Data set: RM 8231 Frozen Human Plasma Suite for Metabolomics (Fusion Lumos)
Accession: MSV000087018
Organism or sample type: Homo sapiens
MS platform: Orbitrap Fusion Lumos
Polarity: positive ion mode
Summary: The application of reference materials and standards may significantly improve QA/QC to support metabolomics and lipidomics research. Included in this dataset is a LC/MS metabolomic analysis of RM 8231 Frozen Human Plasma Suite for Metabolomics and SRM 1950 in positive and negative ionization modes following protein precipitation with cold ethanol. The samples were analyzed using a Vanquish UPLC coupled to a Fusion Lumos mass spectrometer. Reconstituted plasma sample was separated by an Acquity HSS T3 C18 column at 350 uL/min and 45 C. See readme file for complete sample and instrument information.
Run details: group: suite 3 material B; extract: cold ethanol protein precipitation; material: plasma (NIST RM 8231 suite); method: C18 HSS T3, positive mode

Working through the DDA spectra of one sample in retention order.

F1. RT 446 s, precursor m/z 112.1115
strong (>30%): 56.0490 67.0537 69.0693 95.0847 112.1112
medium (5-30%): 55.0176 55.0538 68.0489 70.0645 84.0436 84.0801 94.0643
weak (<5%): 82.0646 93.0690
The ion is C7H14N+. Confidence 0.99.
Annotated peaks: 55.0538 C4H7+ loss of C3H7N | 56.0490 C3H6N+ loss of C4H8 | 67.0537 C5H7+ loss of C2H7N | 68.0489 C4H6N+ loss of C3H8 | 69.0693 C5H9+ loss of C2H5N | 70.0645 C4H8N+ loss of C3H6 | 82.0646 C5H8N+ loss of C2H6 | 84.0801 C5H10N+ loss of C2H4 | 95.0847 C7H11+ loss of NH3 | 112.1112 precursor

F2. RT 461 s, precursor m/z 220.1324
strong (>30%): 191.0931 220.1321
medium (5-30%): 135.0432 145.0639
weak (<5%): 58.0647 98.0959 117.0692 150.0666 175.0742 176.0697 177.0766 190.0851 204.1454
The ion is C13H18NO2+. Confidence 1.00.
Annotated peaks: 117.0692 C9H9+ | 135.0432 C8H7O2+ loss of C5H11N | 145.0639 C10H9O+ loss of C3H9NO | 191.0931 C11H13NO2+• | 220.1321 precursor

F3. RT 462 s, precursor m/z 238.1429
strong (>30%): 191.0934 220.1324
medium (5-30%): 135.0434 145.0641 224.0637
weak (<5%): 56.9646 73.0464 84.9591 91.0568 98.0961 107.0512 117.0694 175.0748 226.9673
C13H20NO3+; most likely C13H19NO3 as [M+H]+. No structure assigned. Confidence 1.00.
Annotated peaks: 135.0434 C8H7O2+ | 145.0641 C10H9O+ loss of C3H11NO2 | 191.0934 C11H13NO2+• | 220.1324 C13H18NO2+ loss of H2O
Chance of each structure for C13H19NO3 [M+H]+: 1-(1,3-benzodioxol-5-yl)-2-(ethylamino)butan-1-ol, CCNC(CC)C(O)c1ccc2c(c1)OCO2 (in silico) (0.17) | something else (0.83)

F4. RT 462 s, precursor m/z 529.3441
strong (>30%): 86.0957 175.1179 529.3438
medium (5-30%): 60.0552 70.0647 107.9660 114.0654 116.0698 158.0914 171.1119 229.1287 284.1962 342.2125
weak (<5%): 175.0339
C23H45N8O6+; most likely C23H44N8O6 as [M+H]+. No structure assigned. Confidence 0.92.
Annotated peaks: 70.0647 C4H8N+ | 86.0957 C5H12N+ | 114.0654 C4H8N3O+ | 116.0698 C5H10NO2+ | 158.0914 C6H12N3O2+ | 171.1119 C8H15N2O2+ | 175.0339 C5H7N2O5+ | 175.1179 C6H15N4O2+ | 229.1287 C9H17N4O3+ | 529.3438 precursor

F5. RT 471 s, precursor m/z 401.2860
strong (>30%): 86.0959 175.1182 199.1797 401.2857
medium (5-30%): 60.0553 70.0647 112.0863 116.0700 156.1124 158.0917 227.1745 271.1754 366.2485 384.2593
[M+H]+ of C18H36N6O4: isoleucylleucylarginine, CCC(C)C(N)C(=O)NC(CC(C)C)C(=O)NC(CCCN=C(N)N)C(=O)O, or an isomer much like it. Confidence 0.98.
Annotated peaks: 70.0647 C4H8N+ | 86.0959 C5H12N+ | 112.0863 C5H10N3+ | 116.0700 C5H10NO2+ | 156.1124 C7H14N3O+ | 158.0917 C6H12N3O2+ | 175.1182 C6H15N4O2+ | 199.1797 C11H23N2O+ | 227.1745 C12H23N2O2+ | 401.2857 precursor
Chance of each structure for C18H36N6O4 [M+H]+: leucylleucylarginine, CC(C)CC(N)C(=O)NC(CC(C)C)C(=O)NC(CCCN=C(N)N)C(=O)O (0.30) | isoleucylleucylarginine, CCC(C)C(N)C(=O)NC(CC(C)C)C(=O)NC(CCCN=C(N)N)C(=O)O (0.04) | leucylisoleucylarginine, CCC(C)C(NC(=O)C(N)CC(C)C)C(=O)NC(CCCN=C(N)N)C(=O)O (0.03) | something else (0.63)

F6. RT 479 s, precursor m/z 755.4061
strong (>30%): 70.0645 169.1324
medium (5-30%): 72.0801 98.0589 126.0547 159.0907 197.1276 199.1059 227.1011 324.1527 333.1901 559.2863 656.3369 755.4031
C37H55N8O9+; most likely C37H54N8O9 as [M+H]+. No structure assigned. Class: Polypeptides. Confidence 0.97.
Annotated peaks: 70.0645 C4H8N+ | 72.0801 C4H10N+ | 98.0589 C5H8NO+ | 126.0547 C6H8NO2+ | 159.0907 C10H11N2+ | 169.1324 C9H17N2O+ | 197.1276 C10H17N2O2+ | 199.1059 C9H15N2O3+ | 227.1011 C10H15N2O4+ | 324.1527 C15H22N3O5+ | 333.1901 C17H25N4O3+ | 755.4031 precursor

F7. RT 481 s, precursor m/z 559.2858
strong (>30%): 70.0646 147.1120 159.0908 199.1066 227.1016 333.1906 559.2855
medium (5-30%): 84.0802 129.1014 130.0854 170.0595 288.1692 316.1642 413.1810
C27H39N6O7+; most likely C27H38N6O7 as [M+H]+. No structure assigned. Confidence 1.00.
Annotated peaks: 70.0646 C4H8N+ | 84.0802 C5H10N+ | 129.1014 C6H13N2O+ | 130.0854 C6H12NO2+ | 147.1120 C6H15N2O2+ | 159.0908 C10H11N2+ | 170.0595 C11H8NO+ | 199.1066 C9H15N2O3+ | 288.1692 C16H22N3O2+ | 559.2855 precursor
Chance of each structure for C27H38N6O7 [M+H]+: NCCCCC(NC(=O)C(Cc1c[nH]c2ccccc12)NC(=O)C(CCC(=O)O)NC(=O)C1CCCN1)C(=O)O (in silico) (0.15) | something else (0.85)

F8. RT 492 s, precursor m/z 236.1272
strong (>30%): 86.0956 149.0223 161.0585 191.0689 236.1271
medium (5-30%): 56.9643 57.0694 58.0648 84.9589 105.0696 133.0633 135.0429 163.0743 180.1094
C13H18NO3+; most likely C13H17NO3 as [M+H]+. No structure assigned. Confidence 0.99.
Annotated peaks: 57.0694 C4H9+ | 58.0648 C3H8N+ | 86.0956 C5H12N+ | 105.0696 C8H9+ | 133.0633 C9H9O+ | 135.0429 C8H7O2+ | 149.0223 C8H5O3+ loss of C5H13N | 161.0585 C10H9O2+ loss of C3H9NO | 163.0743 C10H11O2+ loss of C3H7NO | 191.0689 C11H11O3+ loss of C2H7N | 236.1271 precursor
Chance of each structure for C13H17NO3 [M+H]+: Dibutylone, CCC(C(=O)c1ccc2c(c1)OCO2)N(C)C (0.49) | Eutylone, CCNC(CC)C(=O)c1ccc2c(c1)OCO2 (0.12) | something else (0.39)

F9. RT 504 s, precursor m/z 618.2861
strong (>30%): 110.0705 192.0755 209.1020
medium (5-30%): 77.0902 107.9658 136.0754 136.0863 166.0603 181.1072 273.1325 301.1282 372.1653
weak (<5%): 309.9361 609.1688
C28H40N7O9+; most likely C28H39N7O9 as [M+H]+. No structure assigned. Class: Polypeptides. Confidence 0.99.
Annotated peaks: 110.0705 C5H8N3+ | 136.0754 C8H10NO+ | 136.0863 C7H10N3+ | 166.0603 C7H8N3O2+ | 181.1072 C8H13N4O+ | 192.0755 C9H10N3O2+ | 209.1020 C9H13N4O2+ | 273.1325 C14H17N4O2+ | 372.1653 C20H24N2O5+•

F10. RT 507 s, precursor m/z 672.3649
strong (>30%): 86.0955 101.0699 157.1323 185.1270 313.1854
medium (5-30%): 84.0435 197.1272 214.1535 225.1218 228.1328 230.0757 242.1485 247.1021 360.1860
C28H50N9O10+; most likely C28H49N9O10 as [M+H]+. No structure assigned. Confidence 0.99.
Annotated peaks: 84.0435 C4H6NO+ | 86.0955 C5H12N+ | 101.0699 C4H9N2O+ | 157.1323 C8H17N2O+ | 185.1270 C9H17N2O2+ | 197.1272 C10H17N2O2+ | 214.1535 C10H20N3O2+ | 225.1218 C11H17N2O3+ | 228.1328 C10H18N3O3+ | 230.0757 C8H12N3O5+ | 242.1485 C11H20N3O3+ | 247.1021 C8H15N4O5+

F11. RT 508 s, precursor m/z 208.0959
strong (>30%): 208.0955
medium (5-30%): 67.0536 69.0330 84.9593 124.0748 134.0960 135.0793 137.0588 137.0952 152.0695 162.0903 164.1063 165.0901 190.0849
The ion is C11H14NO3+. Confidence 0.99.
Annotated peaks: 67.0536 C5H7+ | 69.0330 C4H5O+ | 124.0748 C7H10NO+ loss of C4H4O2 | 134.0960 C9H12N+ loss of C2H2O3 | 135.0793 C9H11O+ loss of C2H3NO2 | 137.0588 C8H9O2+ loss of C3H5NO | 137.0952 C9H13O+ loss of C2HNO2 | 152.0695 C8H10NO2+ loss of C3H4O | 162.0903 C10H12NO+ loss of CH2O2 | 164.1063 C10H14NO+ loss of CO2 | 165.0901 C10H13O2+ loss of HNCO | 190.0849 C11H12NO2+ loss of H2O | 208.0955 precursor

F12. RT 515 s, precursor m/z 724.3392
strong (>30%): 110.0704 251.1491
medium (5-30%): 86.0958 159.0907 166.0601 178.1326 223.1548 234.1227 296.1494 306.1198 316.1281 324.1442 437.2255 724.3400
C34H46N9O9+; most likely C34H45N9O9 as [M+H]+. No structure assigned. Class: Carboxylic acids and derivatives. Confidence 0.93.
Annotated peaks: 86.0958 C5H12N+ | 110.0704 C5H8N3+ | 159.0907 C10H11N2+ | 166.0601 C7H8N3O2+ | 178.1326 C10H16N3+ | 234.1227 C12H16N3O2+ | 251.1491 C12H19N4O2+ | 316.1281 C17H14N7+ | 324.1442 C19H20N2O3+• | 724.3400 precursor

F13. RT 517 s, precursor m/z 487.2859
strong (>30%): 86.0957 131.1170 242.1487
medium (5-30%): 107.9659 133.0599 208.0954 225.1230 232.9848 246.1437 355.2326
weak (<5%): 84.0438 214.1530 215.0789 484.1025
C21H39N6O7+; most likely C21H38N6O7 as [M+H]+. No structure assigned. Class: Polypeptides. Confidence 0.99.
Annotated peaks: 84.0438 C4H6NO+ | 86.0957 C5H12N+ | 131.1170 C6H15N2O+ | 133.0599 C4H9N2O3+ | 208.0954 C11H14NO3+ | 242.1487 C11H20N3O3+ | 246.1437 C10H20N3O4+

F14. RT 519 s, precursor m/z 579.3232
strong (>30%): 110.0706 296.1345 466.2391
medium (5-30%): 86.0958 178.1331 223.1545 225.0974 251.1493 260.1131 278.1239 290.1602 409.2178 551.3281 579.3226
C26H43N8O7+; most likely C26H42N8O7 as [M+H]+. No structure assigned. Confidence 0.94.
Annotated peaks: 86.0958 C5H12N+ | 110.0706 C5H8N3+ | 178.1331 C10H16N3+ | 223.1545 C11H19N4O+ | 225.0974 C9H13N4O3+ | 251.1493 C14H21NO3+• | 260.1131 C12H14N5O2+ | 278.1239 C14H18N2O4+• | 290.1602 C16H22N2O3+• | 296.1345 C14H20N2O5+• | 579.3226 precursor

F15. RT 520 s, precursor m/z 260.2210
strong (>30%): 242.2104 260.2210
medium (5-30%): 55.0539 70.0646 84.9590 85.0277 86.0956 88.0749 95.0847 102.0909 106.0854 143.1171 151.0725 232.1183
The ion is C14H30NO3+. Confidence 1.00.
Annotated peaks: 55.0539 C4H7+ | 85.0277 C4H5O2+ | 95.0847 C7H11+ | 242.2104 C14H28NO2+ loss of H2O | 260.2210 precursor

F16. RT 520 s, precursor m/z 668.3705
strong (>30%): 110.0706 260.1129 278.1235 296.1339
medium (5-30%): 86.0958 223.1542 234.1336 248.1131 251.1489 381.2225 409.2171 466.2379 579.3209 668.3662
C29H50N9O9+; most likely C29H49N9O9 as [M+H]+. No structure assigned. Class: Polypeptides. Confidence 0.96.
Annotated peaks: 86.0958 C5H12N+ | 110.0706 C5H8N3+ | 223.1542 C11H19N4O+ | 234.1336 C11H16N5O+ | 248.1131 C11H14N5O2+ | 251.1489 C12H19N4O2+ | 260.1129 C12H14N5O2+ | 278.1235 C12H16N5O3+ | 381.2225 C17H29N6O4+ | 409.2171 C18H29N6O5+ | 466.2379 C20H32N7O6+ | 579.3209 C26H43N8O7+ loss of C3H7NO2 | 668.3662 precursor

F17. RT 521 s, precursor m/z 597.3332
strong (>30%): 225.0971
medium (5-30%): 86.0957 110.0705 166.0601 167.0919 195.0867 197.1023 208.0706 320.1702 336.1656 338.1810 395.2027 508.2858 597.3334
C26H45N8O8+; most likely C26H44N8O8 as [M+H]+. No structure assigned. Class: Polypeptides. Confidence 0.92.
Annotated peaks: 86.0957 C5H12N+ | 110.0705 C5H8N3+ | 166.0601 C7H8N3O2+ | 167.0919 C7H11N4O+ | 195.0867 C8H11N4O2+ | 197.1023 C8H13N4O2+ | 208.0706 C9H10N3O3+ | 225.0971 C9H13N4O3+ | 320.1702 C15H22N5O3+ | 338.1810 C17H26N2O5+• | 597.3334 precursor

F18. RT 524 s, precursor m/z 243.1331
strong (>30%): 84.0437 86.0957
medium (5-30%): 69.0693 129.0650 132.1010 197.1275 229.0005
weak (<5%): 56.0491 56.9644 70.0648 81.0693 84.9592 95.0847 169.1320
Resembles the [M+H]+ spectrum of Pyroglutamylvaline (CC(C)C(NC(=O)C1CCC(=O)N1)C(=O)O, m/z 229.1183); the precursor differs by +CH2. Ion C11H19N2O4+, neutral C11H18N2O4. The formula is firmer than the structure.
Annotated peaks: 56.0491 C3H6N+ | 69.0693 C5H9+ | 70.0648 C4H8N+ | 84.0437 C4H6NO+ | 86.0957 C5H12N+ | 129.0650 C5H9N2O2+ | 132.1010 C6H14NO2+ | 169.1320 C9H17N2O+ loss of C2H2O3 | 197.1275 C10H17N2O2+ loss of CH2O2

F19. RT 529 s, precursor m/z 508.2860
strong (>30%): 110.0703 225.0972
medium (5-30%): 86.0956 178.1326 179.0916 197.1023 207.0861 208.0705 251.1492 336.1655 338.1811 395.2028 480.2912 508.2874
C23H38N7O6+; most likely C23H37N7O6 as [M+H]+. No structure assigned. Confidence 0.95.
Annotated peaks: 86.0956 C5H12N+ | 110.0703 C5H8N3+ | 178.1326 C10H16N3+ | 179.0916 C8H11N4O+ | 197.1023 C8H13N4O2+ | 207.0861 C9H11N4O2+ | 208.0705 C9H10N3O3+ | 225.0972 C9H13N4O3+ | 251.1492 C12H19N4O2+ | 336.1655 C17H24N2O5+• | 338.1811 C17H26N2O5+• | 508.2874 precursor

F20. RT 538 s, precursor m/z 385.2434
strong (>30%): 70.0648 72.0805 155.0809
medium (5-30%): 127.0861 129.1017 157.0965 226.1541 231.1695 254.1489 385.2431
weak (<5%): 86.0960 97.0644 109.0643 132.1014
C18H33N4O5+; most likely C18H32N4O5 as [M+H]+. No structure assigned. Confidence 0.99.
Annotated peaks: 70.0648 C4H8N+ | 72.0805 C4H10N+ | 86.0960 C5H12N+ | 127.0861 C6H11N2O+ | 129.1017 C6H13N2O+ | 132.1014 C6H14NO2+ | 155.0809 C7H11N2O2+ | 157.0965 C7H13N2O2+ | 226.1541 C11H20N3O2+ | 231.1695 C11H23N2O3+ | 385.2431 precursor
Chance of each structure for C18H32N4O5 [M+H]+: CC(C)CC(NC(=O)C(NC(=O)CNC(=O)C1CCCN1)C(C)C)C(=O)O (in silico) (0.10) | CCC(C)C(NC(=O)C(NC(=O)CNC(=O)C1CCCN1)C(C)C)C(=O)O (in silico) (0.07) | something else (0.83)

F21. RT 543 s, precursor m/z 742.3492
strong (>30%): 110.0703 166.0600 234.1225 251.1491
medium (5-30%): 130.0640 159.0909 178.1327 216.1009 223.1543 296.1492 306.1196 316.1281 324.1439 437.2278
C34H48N9O10+; most likely C34H47N9O10 as [M+H]+. No structure assigned. Confidence 0.98.
Annotated peaks: 110.0703 C5H8N3+ | 130.0640 C9H8N+ | 159.0909 C10H11N2+ | 166.0600 C7H8N3O2+ | 178.1327 C10H16N3+ | 216.1009 C13H14NO2+ | 223.1543 C11H19N4O+ | 234.1225 C12H16N3O2+ | 251.1491 C12H19N4O2+ | 296.1492 C16H18N5O+ | 316.1281 C17H14N7+ | 324.1439 C17H18N5O2+

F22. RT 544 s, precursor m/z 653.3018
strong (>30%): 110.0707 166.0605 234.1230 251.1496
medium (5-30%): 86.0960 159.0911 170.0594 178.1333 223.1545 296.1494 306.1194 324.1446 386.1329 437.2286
C31H41N8O8+; most likely C31H40N8O8 as [M+H]+. No structure assigned. Confidence 0.91.
Annotated peaks: 86.0960 C5H12N+ | 110.0707 C5H8N3+ | 159.0911 C10H11N2+ | 166.0605 C7H8N3O2+ | 170.0594 C11H8NO+ | 178.1333 C10H16N3+ | 223.1545 C11H19N4O+ | 234.1230 C14H18O3+• | 251.1496 C14H21NO3+• | 296.1494 C18H20N2O2+• | 324.1446 C19H20N2O3+•

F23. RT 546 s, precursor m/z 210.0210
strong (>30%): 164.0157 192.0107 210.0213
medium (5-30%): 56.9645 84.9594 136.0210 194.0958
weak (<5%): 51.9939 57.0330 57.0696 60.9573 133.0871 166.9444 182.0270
C9H8NO3S+; most likely C9H7NO3S as [M+H]+. No structure assigned. Confidence 0.95.
Annotated peaks: 136.0210 C7H6NS+ loss of C2H2O3 | 164.0157 C8H6NOS+ loss of CH2O2 | 192.0107 C9H6NO2S+ loss of H2O | 210.0213 precursor
Chance of each structure for C9H7NO3S [M+H]+: 2-(2-oxo-1,3-benzothiazol-3-yl)acetic acid, O=C(O)Cn1c(=O)sc2ccccc21 (0.25) | something else (0.75)

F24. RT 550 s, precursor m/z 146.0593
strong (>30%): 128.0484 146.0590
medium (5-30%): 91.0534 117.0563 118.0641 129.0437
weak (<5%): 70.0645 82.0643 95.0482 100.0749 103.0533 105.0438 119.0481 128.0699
The ion is C9H8NO+. Confidence 1.00.
Annotated peaks: 91.0534 C7H7+ loss of C2HNO | 103.0533 C8H7+ loss of HNCO | 118.0641 C8H8N+ loss of CO | 128.0484 C9H6N+ loss of H2O | 146.0590 precursor

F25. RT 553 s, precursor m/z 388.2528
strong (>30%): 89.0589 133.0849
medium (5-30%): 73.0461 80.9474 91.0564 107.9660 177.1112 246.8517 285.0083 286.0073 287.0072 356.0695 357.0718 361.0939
The ion is C16H38NO9+. Another ion of the same compound would help confirm this. Confidence 0.91.
Annotated peaks: 89.0589 C4H9O2+ | 133.0849 C6H13O3+ | 177.1112 C8H17O4+

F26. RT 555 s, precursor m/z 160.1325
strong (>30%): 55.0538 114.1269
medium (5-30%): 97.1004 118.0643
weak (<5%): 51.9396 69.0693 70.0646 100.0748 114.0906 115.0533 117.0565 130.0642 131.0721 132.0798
The ion is C8H18NO2+. Confidence 1.00.
Annotated peaks: 55.0538 C4H7+ | 97.1004 C7H13+ loss of CH5NO2 | 114.1269 C7H16N+ loss of CH2O2

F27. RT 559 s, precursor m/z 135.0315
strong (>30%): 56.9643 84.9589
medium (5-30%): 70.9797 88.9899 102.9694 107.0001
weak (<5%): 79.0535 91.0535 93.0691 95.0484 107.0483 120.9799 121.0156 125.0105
Unassigned.

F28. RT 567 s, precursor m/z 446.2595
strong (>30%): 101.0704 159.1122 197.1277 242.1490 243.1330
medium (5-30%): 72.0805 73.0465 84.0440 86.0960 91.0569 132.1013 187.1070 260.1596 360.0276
C19H36N5O7+; most likely C19H35N5O7 as [M+H]+. No structure assigned. Confidence 0.97.
Annotated peaks: 72.0805 C4H10N+ | 84.0440 C4H6NO+ | 86.0960 C5H12N+ | 101.0704 C4H9N2O+ | 132.1013 C6H14NO2+ | 159.1122 C7H15N2O2+ | 187.1070 C8H15N2O3+ | 197.1277 C10H17N2O2+ | 242.1490 C11H20N3O3+ | 243.1330 C11H19N2O4+
Chance of each structure for C19H35N5O7 [M+H]+: CC(C)CC(NC(=O)C(CCC(N)=O)NC(=O)C(NC(=O)C(N)CO)C(C)C)C(=O)O (in silico) (0.11) | something else (0.89)

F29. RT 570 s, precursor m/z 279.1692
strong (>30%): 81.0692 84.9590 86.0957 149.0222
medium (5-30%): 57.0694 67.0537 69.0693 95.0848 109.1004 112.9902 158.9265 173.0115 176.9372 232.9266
C15H23N2O3+; most likely C15H22N2O3 as [M+H]+. No structure assigned. Class: Carboxylic acids and derivatives. Confidence 0.99.
Annotated peaks: 57.0694 C4H9+ | 67.0537 C5H7+ | 69.0693 C5H9+ | 81.0692 C6H9+ | 86.0957 C5H12N+ | 95.0848 C7H11+ | 109.1004 C8H13+ | 149.0222 C8H5O3+

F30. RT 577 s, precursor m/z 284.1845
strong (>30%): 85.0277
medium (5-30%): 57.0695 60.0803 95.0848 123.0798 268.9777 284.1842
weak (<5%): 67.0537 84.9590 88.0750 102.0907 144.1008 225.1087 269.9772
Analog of CAR 8:1; mass difference -2.0157, -H2. So [M+H]+ of C15H25NO4. Most simply two fewer hydrogens (one more ring or double bond), position undetermined. Treat the relationship as a lead only.
Annotated peaks: 60.0803 C3H10N+ | 85.0277 C4H5O2+ | 95.0848 C7H11+ | 123.0798 C8H11O+ | 144.1008 C7H14NO2+ | 284.1842 precursor

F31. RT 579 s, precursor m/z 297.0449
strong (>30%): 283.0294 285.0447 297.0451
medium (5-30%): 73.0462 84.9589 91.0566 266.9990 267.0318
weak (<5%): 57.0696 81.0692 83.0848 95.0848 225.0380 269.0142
Unknown.

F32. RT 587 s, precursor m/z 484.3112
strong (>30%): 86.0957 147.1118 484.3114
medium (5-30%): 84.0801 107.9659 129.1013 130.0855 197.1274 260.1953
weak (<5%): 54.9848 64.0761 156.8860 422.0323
C23H42N5O6+; most likely C23H41N5O6 as [M+H]+. No structure assigned. Confidence 0.93.
Annotated peaks: 84.0801 C5H10N+ | 86.0957 C5H12N+ | 129.1013 C6H13N2O+ | 130.0855 C6H12NO2+ | 147.1118 C6H15N2O2+ | 197.1274 C10H17N2O2+ | 260.1953 C12H26N3O3+ | 484.3114 precursor
Chance of each structure for C23H41N5O6 [M+H]+: CCC(C)C(NC(=O)C1CCC(=O)N1)C(=O)NC(CC(C)C)C(=O)NC(CCCCN)C(=O)O (in silico) (0.05) | CC(C)CC(NC(=O)C(CC(C)C)NC(=O)C1CCC(=O)N1)C(=O)NC(CCCCN)C(=O)O (in silico) (0.05) | something else (0.90)

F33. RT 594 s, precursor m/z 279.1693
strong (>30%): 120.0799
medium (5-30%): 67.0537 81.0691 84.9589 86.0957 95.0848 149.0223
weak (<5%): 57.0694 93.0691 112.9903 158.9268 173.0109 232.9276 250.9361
C15H23N2O3+; most likely C15H22N2O3 as [M+H]+. No structure assigned. Confidence 0.95.
Annotated peaks: 57.0694 C4H9+ | 67.0537 C5H7+ | 81.0691 C6H9+ | 86.0957 C5H12N+ | 93.0691 C7H9+ | 95.0848 C7H11+ | 120.0799 C8H10N+ | 149.0223 C8H5O3+
